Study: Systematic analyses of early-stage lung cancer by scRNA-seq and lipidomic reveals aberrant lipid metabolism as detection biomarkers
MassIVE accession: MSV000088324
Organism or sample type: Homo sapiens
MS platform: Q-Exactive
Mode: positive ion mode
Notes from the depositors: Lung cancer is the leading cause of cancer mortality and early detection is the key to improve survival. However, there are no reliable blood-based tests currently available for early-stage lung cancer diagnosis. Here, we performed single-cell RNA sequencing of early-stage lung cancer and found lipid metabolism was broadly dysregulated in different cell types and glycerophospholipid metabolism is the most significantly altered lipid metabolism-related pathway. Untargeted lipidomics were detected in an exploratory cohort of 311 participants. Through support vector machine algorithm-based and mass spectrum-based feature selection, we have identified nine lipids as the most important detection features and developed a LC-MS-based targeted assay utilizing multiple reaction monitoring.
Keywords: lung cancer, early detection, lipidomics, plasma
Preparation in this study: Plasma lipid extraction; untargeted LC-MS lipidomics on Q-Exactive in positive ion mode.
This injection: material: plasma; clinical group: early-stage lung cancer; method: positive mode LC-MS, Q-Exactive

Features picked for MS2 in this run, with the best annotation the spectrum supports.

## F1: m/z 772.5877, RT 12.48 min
> 50 %: 198.090 [C6H17NO4P+]
20–50 %: 86.097 [C5H12N+] / 139.016 [C3H8O4P+]
5–20 %: 60.082 [C3H10N+] / 184.074 [C5H15NO4P+] / 772.589 [precursor]
Interpretation: Ion formula C43H83NO8P+; adduct and structure open. Likely class: Glycerophospholipids. (p = 0.99).
Possible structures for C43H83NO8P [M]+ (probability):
  CCCCCC=CCC=CCCCCCCCC(=O)OC(COC(=O)CCCCCCCCCCCCCCC)COP(=O)(OC)OCC[N+](C)(C)C (in silico), p=16%
  not listed, p=84%

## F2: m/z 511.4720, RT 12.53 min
> 50 %: 57.071 [C4H9+] / 71.086 [C5H11+] / 85.102 [C6H13+]
20–50 %: 101.060 [C5H9O2+] / 111.045 [C6H7O2+] / 129.055 [C6H9O3+] / 147.065 [C6H11O4+] / 311.259 [C19H35O3+] / 469.331 / 470.333
5–20 %: 73.029 [C3H5O2+] / 89.060 / 99.118 [C7H15+] / 113.133 [C8H17+]
Interpretation: Ion formula C32H63O4+; adduct and structure open. Likely class: Fatty Acyls. (p = 0.99)

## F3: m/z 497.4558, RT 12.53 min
> 50 %: 57.071 [C4H9+] / 71.086 [C5H11+] / 85.102 [C6H13+]
20–50 %: 101.060 [C5H9O2+] / 111.045 [C6H7O2+] / 129.055 [C6H9O3+] / 147.065 [C6H11O4+]
5–20 %: 55.055 [C4H7+] / 59.061 / 89.060 / 91.931 / 99.117 [C7H15+] / 297.244 [C18H33O3+] / 311.257 [C19H35O3+]
Interpretation: Ion formula C31H61O4+; adduct and structure open. Likely class: Fatty Acyls. (p = 0.99)

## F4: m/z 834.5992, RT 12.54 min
> 50 %: 184.074 [C5H15NO4P+]
20–50 %: 86.097 [C5H12N+]
5–20 %: 125.000 [C2H6O4P+] / 185.077
≤ 5 %: 60.082 [C3H10N+] / 834.592
Interpretation: phosphatidylcholine; PC 40:6; C48H84NO8P; [M+H]+.

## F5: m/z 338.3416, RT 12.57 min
> 50 %: 338.343 [precursor]
20–50 %: 57.071 [C4H9+] / 59.061 / 60.082 [C3H10N+] / 69.071 [C5H9+] / 81.071 [C6H9+] / 83.086 [C6H11+] / 91.932 / 95.086 [C7H11+] / 97.102 [C7H13+]
5–20 %: 71.086 [C5H11+] / 85.102 [C6H13+] / 107.086 [C8H11+] / 321.316 [C22H41O+ (NH3 lost)]
Interpretation: C22H44NO+; most likely C22H43NO as [M+H]+. No structure assigned. (p = 0.81)

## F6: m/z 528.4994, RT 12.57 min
> 50 %: 57.071 [C4H9+] / 71.086 [C5H11+] / 85.102 [C6H13+] / 129.055 [C6H9O3+]
20–50 %: 91.932 / 101.060 [C5H9O2+] / 111.045 [C6H7O2+] / 147.066 [C6H11O4+] / 311.258 / 469.327
5–20 %: 59.061 / 88.113 / 329.269 [C19H37O4+] / 511.474 [C32H63O4+ (NH3 lost)]
Interpretation: C32H66NO4+; most likely C32H62O4 as [M+NH4]+. No structure assigned. Likely class: Fatty Acyls. (p = 0.99).
Possible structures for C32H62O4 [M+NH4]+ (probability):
  bis(11-methyldodecyl) hexanedioate, CC(C)CCCCCCCCCCOC(=O)CCCCC(=O)OCCCCCCCCCCC(C)C, p=23%
  ditridecyl hexanedioate, CCCCCCCCCCCCCOC(=O)CCCCC(=O)OCCCCCCCCCCCCC, p=6%
  bis(3-butylnonyl) hexanedioate, CCCCCCC(CCCC)CCOC(=O)CCCCC(=O)OCCC(CCCC)CCCCCC, p=5%
  not listed, p=66%

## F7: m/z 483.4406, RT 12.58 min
> 50 %: 57.071 [C4H9+] / 71.086 [C5H11+] / 85.102 [C6H13+] / 101.061 [C5H9O2+] / 129.055 [C6H9O3+]
20–50 %: 59.061 / 91.931 / 111.044 [C6H7O2+] / 147.065 [C6H11O4+] / 297.243 [C18H33O3+]
5–20 %: 89.060 / 133.085 / 283.173 / 283.229 [C17H31O3+]
Interpretation: C30H59O4+; most likely C30H58O4 as [M+H]+. No structure assigned. Likely class: Fatty Acyls. (p = 0.97).
Possible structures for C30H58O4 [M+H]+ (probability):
  bis(10-methylundecyl) hexanedioate, CC(C)CCCCCCCCCOC(=O)CCCCC(=O)OCCCCCCCCCC(C)C, p=24%
  didodecyl hexanedioate, CCCCCCCCCCCCOC(=O)CCCCC(=O)OCCCCCCCCCCCC, p=9%
  bis(2-ethyldecyl) hexanedioate, CCCCCCCCC(CC)COC(=O)CCCCC(=O)OCC(CC)CCCCCCCC, p=5%
  bis(2-butyloctyl) hexanedioate, CCCCCCC(CCCC)COC(=O)CCCCC(=O)OCC(CCCC)CCCCCC, p=4%
  not listed, p=58%

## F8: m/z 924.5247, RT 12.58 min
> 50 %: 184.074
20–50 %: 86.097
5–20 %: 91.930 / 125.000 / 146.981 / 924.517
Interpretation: No confident match or formula.

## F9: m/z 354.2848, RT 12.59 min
> 50 %: 103.076 [C5H11O2+]
20–50 %: 59.050 [C3H7O+]
5–20 %: 87.045 [C4H7O2+] / 175.133 [C9H19O3+]
Interpretation: C17H40NO6+; most likely C17H36O6 as [M+NH4]+. No structure assigned. (p = 0.95).
Possible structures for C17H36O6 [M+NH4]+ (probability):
  CCCCOCCOCCOCOCCOCCOCCCC, p=42%
  not listed, p=58%

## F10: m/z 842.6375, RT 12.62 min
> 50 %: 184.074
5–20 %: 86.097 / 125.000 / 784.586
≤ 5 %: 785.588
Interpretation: No confident match or formula.

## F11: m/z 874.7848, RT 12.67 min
> 50 %: 146.982 / 575.507 [C37H67O4+] / 601.520 [C39H69O4+] / 806.571
20–50 %: 67.055 [C5H7+] / 81.071 [C6H9+] / 86.097 [C5H12N+] / 95.086 [C7H11+] / 184.074 / 577.516 / 602.523 / 623.499 / 624.507 / 807.569
Interpretation: Level 4: C55H104NO6+.

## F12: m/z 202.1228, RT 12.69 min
> 50 %: 202.123 [precursor]
20–50 %: 174.092 [C11H12NO+ (C2H4 lost)]
≤ 5 %: 175.095
Interpretation: Ion formula C13H16NO+; adduct and structure open. Likely class: Quinolines and derivatives. (p = 1.00)
